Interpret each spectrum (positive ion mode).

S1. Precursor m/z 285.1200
110.0720 <1.000> = C5H8N3+,
210.0880 <0.750> = C9H12N3O3+,
239.1146 <0.643> = C10H15N4O3+,
156.0774 <0.437> = C6H10N3O2+,
193.1091 <0.334>,
124.0875 <0.328> = C6H10N3+,
164.0825 <0.208> = C8H10N3O+,
221.1040 <0.185> = C10H13N4O2+,
122.0720 <0.169> = C6H8N3+,
177.1141 <0.154>,
168.0773 <0.117> = C7H10N3O2+,
192.0773 <0.103> = C9H10N3O2+,
95.0612 <0.090> = C5H7N2+,
255.1097 <0.082> = C10H15N4O4+,
209.1042 <0.074> = C9H13N4O2+,
83.0614 <0.072> = C4H7N2+,
138.0664 <0.064> = C6H8N3O+,
267.1097 <0.060> = C11H15N4O4+
Which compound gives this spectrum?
Likely formula C11H16N4O5 ([M+H]+, ion C11H17N4O5+). RT = 93 s.
Ranked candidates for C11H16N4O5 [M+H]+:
- O=C(O)CNCCC(=O)NC(Cc1cnc[nH]1)C(=O)O (in silico): 0.15
- none of these: 0.85

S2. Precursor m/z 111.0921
111.0921 <1.000> = C6H11N2+ precursor,
70.0659 <0.313> = C4H8N+,
67.0550 <0.153> = C5H7+,
55.0300 <0.138> = C2H3N2+,
94.0657 <0.084> = C6H8N+,
84.0814 <0.080> = C5H10N+,
56.9657 <0.043>,
83.0609 <0.042> = C4H7N2+,
95.0498 <0.031>,
55.0550 <0.024> = C4H7+,
70.9426 <0.020>,
68.0503 <0.018> = C4H6N+,
83.0499 <0.017>,
88.9529 <0.015>,
56.0503 <0.014> = C3H6N+,
88.0235 <0.013>,
93.0579 <0.013>,
79.0186 <0.012>
What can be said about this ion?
The ion is C6H11N2+. RT = 95 s

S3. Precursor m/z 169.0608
123.0556 <1.000> = C6H7N2O+,
152.0343 <0.580> = C7H6NO3+,
106.0292 <0.351> = C6H4NO+,
124.0396 <0.289> = C6H6NO2+,
169.0608 <0.272> = C7H9N2O3+ precursor,
80.0501 <0.226> = C5H6N+,
108.0449 <0.178> = C6H6NO+,
126.0552 <0.065> = C6H8NO2+,
124.0582 <0.050>,
96.0451 <0.044> = C5H6NO+,
151.0505 <0.040>,
153.0375 <0.038>,
150.0182 <0.035>,
155.0214 <0.035>,
84.9602 <0.031>,
123.0317 <0.028>,
116.9665 <0.027>,
107.0337 <0.027>
Annotation?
Likely formula C7H8N2O3 ([M+H]+, ion C7H9N2O3+). RT = 96 s

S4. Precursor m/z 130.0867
70.0660 <1.000> = C4H8N+,
84.9604 <0.945>,
84.0815 <0.849> = C5H10N+,
56.9657 <0.321>,
85.0292 <0.317> = C4H5O2+,
56.0504 <0.296> = C3H6N+,
97.0082 <0.265>,
102.9709 <0.230>,
84.0452 <0.178> = C4H6NO+,
88.9531 <0.176>,
74.0244 <0.170> = C2H4NO2+,
130.0865 <0.168> = C6H12NO2+ precursor,
112.0874 <0.156>,
70.9427 <0.152>,
120.9813 <0.131>,
83.0610 <0.118>,
71.0499 <0.112> = C4H7O+,
55.0550 <0.106> = C4H7+
Which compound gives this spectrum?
The ion is C6H12NO2+. RT = 99 s.
Ranked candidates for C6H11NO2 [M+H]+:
- Pipecolic acid, O=C(O)C1CCCCN1: 0.07
- Coronamic acid, CCC1CC1(N)C(=O)O: 0.06
- NC(CC1CC1)C(=O)O: 0.04
- none of these: 0.83

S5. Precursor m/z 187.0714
114.0554 <1.000> = C5H8NO2+,
70.0659 <0.836> = C4H8N+,
113.0714 <0.511> = C5H9N2O+,
119.9756 <0.279>,
56.9658 <0.151>,
131.9747 <0.136>,
113.9643 <0.121>,
98.0605 <0.084> = C5H8NO+,
84.9602 <0.082>,
88.0222 <0.075>,
118.9677 <0.072>,
84.0815 <0.040>,
115.0870 <0.039>,
97.9921 <0.036>,
134.9620 <0.036>,
159.9689 <0.033>,
116.9524 <0.031>,
116.0024 <0.027>
Best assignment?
The ion is C7H11N2O4+. Class: Carboxylic acids and derivatives. RT = 100 s

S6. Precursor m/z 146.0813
71.0502 <1.000> = C4H7O+,
100.0766 <0.654> = C5H10NO+,
128.0199 <0.532>,
70.0663 <0.382> = C4H8N+,
84.9606 <0.319>,
128.0714 <0.296> = C6H10NO2+,
122.0201 <0.200>,
100.0253 <0.187>,
116.9671 <0.174>,
118.0359 <0.173>,
82.0661 <0.151> = C5H8N+,
105.0042 <0.145>,
146.0817 <0.137> = C6H12NO3+ precursor,
56.9659 <0.137>,
86.9566 <0.126>,
99.0042 <0.123>,
124.0157 <0.103>,
123.0150 <0.093>
What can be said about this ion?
Likely formula C6H11NO3 ([M+H]+, ion C6H12NO3+). RT = 101 s

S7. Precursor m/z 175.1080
84.0816 <1.000> = C5H10N+,
82.0659 <0.629> = C5H8N+,
128.0710 <0.254> = C6H10NO2+,
112.0762 <0.205> = C6H10NO+,
56.0504 <0.202> = C3H6N+,
125.0030 <0.151>,
100.0763 <0.072> = C5H10NO+,
70.0659 <0.069> = C4H8N+,
55.0552 <0.067> = C4H7+,
67.0552 <0.058> = C5H7+,
111.9690 <0.058>,
129.9790 <0.053>,
99.0926 <0.046> = C5H11N2+,
88.0225 <0.045>,
175.1085 <0.041> = C7H15N2O3+ precursor,
85.0849 <0.037>,
84.9605 <0.035>,
97.0082 <0.034>
Best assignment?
The ion is C7H15N2O3+. Class: Carboxylic acids and derivatives. RT = 106 s

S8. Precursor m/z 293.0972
160.0604 <1.000> = C6H10NO4+ (piece *CCN(CC(=O)O)CC(=O)O),
132.0657 <0.898> = C5H10NO3+,
140.0686 <0.128>,
114.0552 <0.050> = C5H8NO2+,
86.0608 <0.046> = C4H8NO+,
88.0398 <0.045> = C3H6NO2+,
178.9633 <0.036>,
90.9482 <0.034>,
130.9796 <0.030>,
146.1039 <0.028>,
271.8287 <0.025>,
98.9122 <0.023>,
70.0458 <0.022>,
60.8934 <0.022>
Which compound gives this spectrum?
C10H16N2O8, seen as [M+H]+; assigned to EDTA, O=C(O)CN(CCN(CC(=O)O)CC(=O)O)CC(=O)O. Class: Carboxylic acids and derivatives. RT = 114 s.
Ranked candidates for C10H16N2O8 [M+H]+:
- EDTA, O=C(O)CN(CCN(CC(=O)O)CC(=O)O)CC(=O)O: 0.91
- none of these: 0.09

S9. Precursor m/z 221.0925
175.0871 <1.000> = C10H11N2O+,
158.0605 <0.562> = C10H8NO+,
193.0026 <0.360>,
130.0656 <0.304> = C9H8N+,
174.9919 <0.225>,
157.0765 <0.159> = C10H9N2+,
132.0447 <0.130> = C8H6NO+,
176.0907 <0.073>,
221.0938 <0.063> = C11H13N2O3+ precursor,
56.9658 <0.062>,
191.9721 <0.051>,
159.0639 <0.043>,
204.0664 <0.033>,
211.0132 <0.032>,
186.0551 <0.031>
Best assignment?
Likely formula C11H12N2O3 ([M+H]+, ion C11H13N2O3+). RT = 137 s.
Ranked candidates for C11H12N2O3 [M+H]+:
- Oxindolylalanine, NC(CC1C(=O)Nc2ccccc21)C(=O)O: 0.36
- O=C(O)C1CC2c3ccccc3NOC2N1: 0.04
- 2-(3-amino-2-oxo-3,4-dihydro-1H-quinolin-4-yl)acetic acid, NC1C(=O)Nc2ccccc2C1CC(=O)O: 0.04
- O=C(O)C1CC2(O)c3ccccc3NC2N1: 0.03
- none of these: 0.53

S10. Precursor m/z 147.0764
129.0660 <1.000> = C5H9N2O2+,
86.0606 <0.698> = C4H8NO+,
84.0450 <0.301> = C4H6NO+,
104.0711 <0.242> = C4H10NO2+,
112.0397 <0.222> = C5H6NO2+,
69.0342 <0.193> = C4H5O+,
130.0500 <0.167>,
73.0404 <0.109> = C2H5N2O+,
88.9531 <0.074>,
58.0660 <0.073> = C3H8N+,
97.0080 <0.042>,
101.0716 <0.042> = C4H9N2O+,
130.0695 <0.037>,
128.0195 <0.033>,
84.0813 <0.024>,
56.0139 <0.023> = C2H2NO+
Best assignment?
[M+H]+ of beta-Ureidoisobutyric acid (C5H10N2O3); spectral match. CC(CNC(N)=O)C(=O)O. (Organic carbonic acids and derivatives). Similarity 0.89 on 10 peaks. RT = 143 s

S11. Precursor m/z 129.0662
86.0607 <1.000> = C4H8NO+,
84.0451 <0.850> = C4H6NO+,
69.0343 <0.839> = C4H5O+,
58.0660 <0.455> = C3H8N+,
129.0663 <0.248> = C5H9N2O2+ precursor,
73.0405 <0.220> = C2H5N2O+,
112.0397 <0.210> = C5H6NO2+,
56.0141 <0.138> = C2H2NO+,
101.0716 <0.069> = C4H9N2O+,
70.0660 <0.051>,
84.0815 <0.048>,
97.0079 <0.046>,
88.9533 <0.044>,
70.0375 <0.024>,
87.0641 <0.021>
Which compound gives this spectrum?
Level 2: 5,6-dihydro thymine | C5H8N2O2 | [M+H]+ | CC1CN=C(O)N=C1O. Compound class: Organoheterocyclic compounds > Diazines. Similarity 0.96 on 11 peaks. May be an in-source fragment of S10. RT = 144 s

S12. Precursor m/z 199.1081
71.0500 <1.000> = C4H7O+,
199.1081 <0.985> = C9H15N2O3+ precursor,
129.0663 <0.682> = C5H9N2O2+,
176.9813 <0.115>,
83.0611 <0.108> = C4H7N2+,
137.1075 <0.093> = C8H13N2+,
155.1181 <0.064> = C8H15N2O+,
194.9916 <0.052>,
153.1025 <0.035>,
72.0532 <0.028>,
175.9618 <0.028>
Best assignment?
Likely formula C9H14N2O3 ([M+H]+, ion C9H15N2O3+). RT = 165 s

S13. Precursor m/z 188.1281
130.0865 <1.000> = C6H12NO2+,
84.0815 <0.532> = C5H10N+,
102.0919 <0.444> = C5H12NO+,
56.9657 <0.162>,
131.9744 <0.084>,
113.9639 <0.078>,
142.1230 <0.063> = C8H16NO+,
97.9921 <0.051>,
84.9603 <0.050>,
119.9755 <0.047>,
116.0024 <0.042>,
88.0224 <0.026>,
121.9729 <0.021>
Identity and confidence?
Likely formula C9H17NO3 ([M+H]+, ion C9H18NO3+). Class: Carboxylic acids and derivatives. RT = 166 s.
Ranked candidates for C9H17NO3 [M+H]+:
- CCC(NC(C)CC(C)=O)C(=O)O (in silico): 0.20
- CC(=O)CC(C)NC(C)(C)C(=O)O: 0.12
- 3-methyl-2-(3-oxobutylamino)butanoic acid, CC(=O)CCNC(C(=O)O)C(C)C: 0.03
- none of these: 0.65

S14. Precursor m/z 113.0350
113.0350 <1.000> = C4H5N2O2+ precursor,
70.0295 <0.358> = C3H4NO+,
96.0085 <0.199> = C4H2NO2+,
72.9379 <0.123>,
90.9482 <0.041>,
95.0246 <0.033> = C4H3N2O+,
68.0502 <0.017>,
86.0718 <0.013>
What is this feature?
C4H4N2O2, seen as [M+H]+. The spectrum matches Uracil, O=c1cc[nH]c(=O)[nH]1 (MSI level 2). (Organoheterocyclic compounds > Diazines). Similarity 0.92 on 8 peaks. RT = 169 s

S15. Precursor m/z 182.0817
136.0761 <1.000> = C8H10NO+,
123.0446 <0.378> = C7H7O2+,
165.0552 <0.368> = C9H9O3+,
119.0497 <0.204> = C8H7O+,
147.0444 <0.170> = C9H7O2+,
137.0795 <0.064>,
91.0550 <0.049> = C7H7+,
182.0817 <0.033> = C9H12NO3+ precursor,
166.0586 <0.025>
Identity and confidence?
[M+H]+, C9H11NO3, NC(Cc1ccc(O)cc1)C(=O)O, Tyrosine [level 2]. (Organic acids and derivatives / Carboxylic acids and derivatives). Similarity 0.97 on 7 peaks. RT = 201 s

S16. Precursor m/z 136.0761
91.0550 <1.000> = C7H7+,
136.0761 <0.634> = C8H10NO+ precursor,
119.0498 <0.509> = C8H7O+,
90.9485 <0.148>,
74.9537 <0.092>,
92.0583 <0.063>,
72.9381 <0.053>,
118.9433 <0.048>,
120.0532 <0.041>,
56.9431 <0.035>,
118.0656 <0.032>,
109.0653 <0.030>,
107.0499 <0.021>
Best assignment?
The ion is C8H10NO+. May be an in-source fragment. RT = 201 s

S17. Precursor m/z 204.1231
85.0291 <1.000> = C4H5O2+ acylcarnitine marker,
204.1232 <0.303> = C9H18NO4+ precursor,
60.0817 <0.174> = C3H10N+ protonated trimethylamine,
145.0497 <0.161> = C6H9O4+ (piece *CC(CC(=O)O)OC(C)=O),
157.0762 <0.107>,
144.1020 <0.034> = C7H14NO2+,
158.0795 <0.030>,
131.9745 <0.030>,
86.0325 <0.029>,
113.9642 <0.027>
Best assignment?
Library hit: Acetylcarnitine; C9H18NO4; [M]+; CC(=O)OC(CC(=O)O)C[N+](C)(C)C. Lipid shorthand: CAR 2:0. Compound class: Lipids and lipid-like molecules / Fatty Acyls. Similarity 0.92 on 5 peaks. RT = 223 s

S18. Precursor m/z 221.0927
175.0873 <1.000> = C10H11N2O+,
158.0607 <0.601> = C10H8NO+,
157.0767 <0.460> = C10H9N2+,
130.0658 <0.345> = C9H8N+,
203.0822 <0.314> = C11H11N2O2+,
132.0450 <0.153> = C8H6NO+,
176.0906 <0.081>,
221.0930 <0.060> = C11H13N2O3+ precursor,
159.0643 <0.046>,
94.0659 <0.033>,
204.0853 <0.030>,
148.0765 <0.030>,
186.0556 <0.029>,
90.9776 <0.026>,
204.0664 <0.026>,
131.0690 <0.026>,
185.0714 <0.024>
What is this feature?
Likely formula C11H12N2O3 ([M+H]+, ion C11H13N2O3+). Class: Indoles and derivatives. RT = 224 s.
Ranked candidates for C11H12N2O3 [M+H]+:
- Oxindolylalanine, NC(CC1C(=O)Nc2ccccc21)C(=O)O: 0.37
- O=C(O)C1CC2c3ccccc3NOC2N1: 0.04
- 2-(3-amino-2-oxo-3,4-dihydro-1H-quinolin-4-yl)acetic acid, NC1C(=O)Nc2ccccc2C1CC(=O)O: 0.04
- O=C(O)C1CC2(O)c3ccccc3NC2N1: 0.03
- none of these: 0.52

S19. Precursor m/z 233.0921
187.0868 <1.000> = C11H11N2O+,
146.0603 <0.927> = C9H8NO+,
171.0918 <0.906> = C11H11N2+,
154.0653 <0.537> = C11H8N+,
108.0812 <0.439> = C7H10N+,
84.9603 <0.300>,
189.1023 <0.293> = C11H13N2O+,
233.0920 <0.268> = C12H13N2O3+ precursor,
169.0766 <0.240> = C11H9N2+,
130.0654 <0.219> = C9H8N+,
158.0603 <0.205> = C10H8NO+,
172.0761 <0.191> = C11H10NO+,
144.0809 <0.172> = C10H10N+,
215.0823 <0.151> = C12H11N2O2+,
176.9387 <0.151>,
159.0921 <0.142> = C10H11N2+,
197.0709 <0.136> = C12H9N2O+,
194.9495 <0.079>
Which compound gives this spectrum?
The ion is C12H13N2O3+. RT = 228 s.
Ranked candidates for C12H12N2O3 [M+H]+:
- 2-oxospiro[1H-indole-3,4'-pyrrolidine]-2'-carboxylic acid, O=C(O)C1CC2(CN1)C(=O)Nc1ccccc12: 0.29
- O=C(O)C1CC2(CNc3ccccc32)C(=O)N1: 0.04
- none of these: 0.67

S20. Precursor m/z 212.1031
110.0718 <1.000> = C5H8N3+,
84.9604 <0.234>,
83.0610 <0.181> = C4H7N2+,
93.0456 <0.134> = C5H5N2+,
188.9247 <0.133>,
194.9442 <0.115>,
95.0610 <0.097> = C5H7N2+,
193.9307 <0.087>,
82.0532 <0.040>,
102.9708 <0.040>,
189.0083 <0.036>,
170.9149 <0.031>,
154.0619 <0.029>,
150.1030 <0.029>,
81.0452 <0.025>,
120.9810 <0.022>
Which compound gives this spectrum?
Likely formula C9H13N3O3 ([M+H]+, ion C9H14N3O3+). Class: Carboxylic acids and derivatives. RT = 261 s

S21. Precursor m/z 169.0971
142.0862 <1.000> = C7H12NO2+,
123.0919 <0.547> = C7H11N2+,
84.9602 <0.133>,
107.9602 <0.132>,
114.0915 <0.126> = C6H12NO+,
169.0971 <0.095> = C8H13N2O2+ precursor,
92.9500 <0.048>,
116.9663 <0.047>,
143.0899 <0.045>,
128.0196 <0.036>,
86.9566 <0.034>,
124.0950 <0.030>,
86.9645 <0.030>,
151.9364 <0.027>,
139.9825 <0.027>,
149.9404 <0.026>,
50.9552 <0.023>,
86.9708 <0.022>
What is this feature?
Likely formula C8H12N2O2 ([M+H]+, ion C8H13N2O2+). Class: Carboxylic acids and derivatives. RT = 324 s.
Ranked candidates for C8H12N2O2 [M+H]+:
- 1-(cyanomethyl)piperidine-2-carboxylic acid, N#CCN1CCCCC1C(=O)O: 0.16
- 1-(1-cyanoethyl)pyrrolidine-2-carboxylic acid, CC(C#N)N1CCCC1C(=O)O: 0.05
- none of these: 0.79

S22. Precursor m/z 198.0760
152.0709 <1.000> = C8H10NO2+,
107.0498 <0.542> = C7H7O+,
123.0444 <0.231> = C7H7O2+,
174.9855 <0.229>,
58.0661 <0.194> = C3H8N+,
165.0549 <0.184>,
135.0680 <0.173> = C8H9NO+•,
140.1437 <0.102>,
147.0444 <0.094>,
119.0498 <0.089> = C8H7O+,
134.0604 <0.088> = C8H8NO+,
153.0745 <0.037>,
125.0027 <0.036>,
95.0499 <0.022>
What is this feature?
Likely formula C9H11NO4 ([M+H]+, ion C9H12NO4+). Class: Carboxylic acids and derivatives. RT = 370 s.
Ranked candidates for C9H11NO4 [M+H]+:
- N-Hydroxytyrosine, O=C(O)C(Cc1ccc(O)cc1)NO: 0.48
- 2-(hydroxyamino)-3-(2-hydroxyphenyl)propanoic acid, O=C(O)C(Cc1ccccc1O)NO: 0.04
- none of these: 0.48

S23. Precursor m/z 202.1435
144.1019 <1.000> = C7H14NO2+,
98.0969 <0.583> = C6H12N+,
116.1073 <0.435> = C6H14NO+,
88.0398 <0.151> = C3H6NO2+,
156.1387 <0.101> = C9H18NO+,
100.0398 <0.051> = C4H6NO2+,
145.1057 <0.049>,
128.0344 <0.045>,
82.0294 <0.044> = C4H4NO+,
84.0449 <0.042> = C4H6NO+,
56.0503 <0.025>,
84.9604 <0.024>,
99.1006 <0.021>,
131.9740 <0.020>
What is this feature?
Likely formula C10H19NO3 ([M+H]+, ion C10H20NO3+). Class: Carboxylic acids and derivatives. RT = 382 s.
Ranked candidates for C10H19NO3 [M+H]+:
- CCC(C)C(NCCC(C)=O)C(=O)O (in silico): 0.20
- CC(=O)CC(C)NC(C(=O)O)C(C)C: 0.08
- none of these: 0.72

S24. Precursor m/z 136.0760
118.0656 <1.000> = C8H8N+,
136.0761 <0.689> = C8H10NO+ precursor,
91.0550 <0.187> = C7H7+,
94.0655 <0.166> = C6H8N+,
59.0501 <0.106> = C3H7O+,
108.0814 <0.088> = C7H10N+,
119.0690 <0.073>,
95.0695 <0.028>,
94.9442 <0.021>
What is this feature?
The ion is C8H10NO+. May be an in-source fragment. RT = 384 s

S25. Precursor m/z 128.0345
82.0295 <1.000> = C4H4NO+,
100.0399 <0.316> = C4H6NO2+,
128.0347 <0.289> = C5H6NO3+ precursor,
56.0504 <0.285> = C3H6N+,
84.0451 <0.185> = C4H6NO+,
72.0453 <0.167> = C3H6NO+,
56.9656 <0.103>,
54.0348 <0.079> = C3H4N+,
55.0188 <0.058> = C3H3O+,
83.0611 <0.057>,
118.0354 <0.053>,
100.0251 <0.052>,
105.0038 <0.052>,
105.0391 <0.052>,
100.0763 <0.052>,
82.0660 <0.042>,
123.0146 <0.036>,
55.0550 <0.023>
What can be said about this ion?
The ion is C5H6NO3+. RT = 385 s

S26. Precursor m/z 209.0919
94.0656 <1.000> = C6H8N+ (piece *c1ccccc1N),
84.9603 <0.794>,
146.0600 <0.574> = C9H8NO+,
136.0758 <0.469> = C8H10NO+ (piece *CC(=O)c1ccccc1N),
192.0653 <0.369> = C10H10NO3+,
174.0549 <0.315> = C10H8NO2+,
150.0550 <0.302> = C8H8NO2+,
120.0447 <0.249> = C7H6NO+ (piece *C(=O)c1ccccc1N),
102.9707 <0.201>,
74.0244 <0.169> = C2H4NO2+,
99.0082 <0.134> = C4H3O3+,
118.0654 <0.113> = C8H8N+,
143.9966 <0.105>,
163.0866 <0.084> = C9H11N2O+,
186.9641 <0.080>,
120.9809 <0.079>,
192.1012 <0.071>,
125.9861 <0.071>
Which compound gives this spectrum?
C10H12N2O3, seen as [M+H]+; assigned to Kynurenine, Nc1ccccc1C(=O)CC(N)C(=O)O. Class: Organooxygen compounds. RT = 387 s.
Ranked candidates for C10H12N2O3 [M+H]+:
- Kynurenine, Nc1ccccc1C(=O)CC(N)C(=O)O: 0.96
- none of these: 0.04

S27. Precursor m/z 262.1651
85.0293 <1.000> = C4H5O2+,
262.1660 <0.494> = C12H24NO5+ precursor,
145.0499 <0.294> = C6H9O4+,
60.0819 <0.079> = C3H10N+,
90.9774 <0.077>,
175.0877 <0.034>
Which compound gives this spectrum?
Level 3: CAR 5:0;O | C12H23NO5 | [M+H]+. Only the carbons, unsaturation and extra oxygens of the chain are known. RT = 397 s

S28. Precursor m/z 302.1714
189.0875 <1.000> = C7H13N2O4+,
86.0609 <0.308> = C4H8NO+,
86.0972 <0.196> = C5H12N+,
190.0912 <0.046>,
152.0776 <0.028>,
164.1406 <0.027>,
92.0797 <0.027>,
80.0188 <0.024>,
136.9259 <0.022>,
66.8911 <0.022>
What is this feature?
Likely formula C13H23N3O5 ([M+H]+, ion C13H24N3O5+). Class: Carboxylic acids and derivatives. RT = 399 s.
Ranked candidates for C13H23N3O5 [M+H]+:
- CC(C)CC(N)C(=O)N1CC(O)CC1C(=O)NCC(=O)O (in silico): 0.09
- CCC(C)C(N)C(=O)N1CC(O)CC1C(=O)NCC(=O)O (in silico): 0.06
- none of these: 0.85

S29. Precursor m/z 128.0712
72.0817 <1.000> = C4H10N+,
100.0765 <0.767> = C5H10NO+,
55.0553 <0.546> = C4H7+,
83.0612 <0.063>,
82.0660 <0.057> = C5H8N+,
86.0973 <0.049>,
105.0040 <0.045>,
73.0849 <0.043>,
59.0613 <0.023>,
83.0500 <0.022>,
101.0795 <0.020>,
56.9657 <0.020>
What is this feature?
The ion is C6H10NO2+. Class: Carboxylic acids and derivatives. RT = 403 s.
Ranked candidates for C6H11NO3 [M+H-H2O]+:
- N-Isobutyrylglycine, CC(C)C(=O)NCC(=O)O: 0.06
- 2-formamido-3-methylbutanoic acid, CC(C)C(NC=O)C(=O)O: 0.04
- none of these: 0.90

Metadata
Sample origin: Equus caballus
Material: blood plasma
Health: equine metabolic syndrome (EMS treated group)
Method: dd-MS2 acquisition
Title: Metabolomics Workbench ST000244 - GNPS - Metabolomic Diagnosis in Horse
Keywords: Metabolomics Workbench, ST000244, comparison
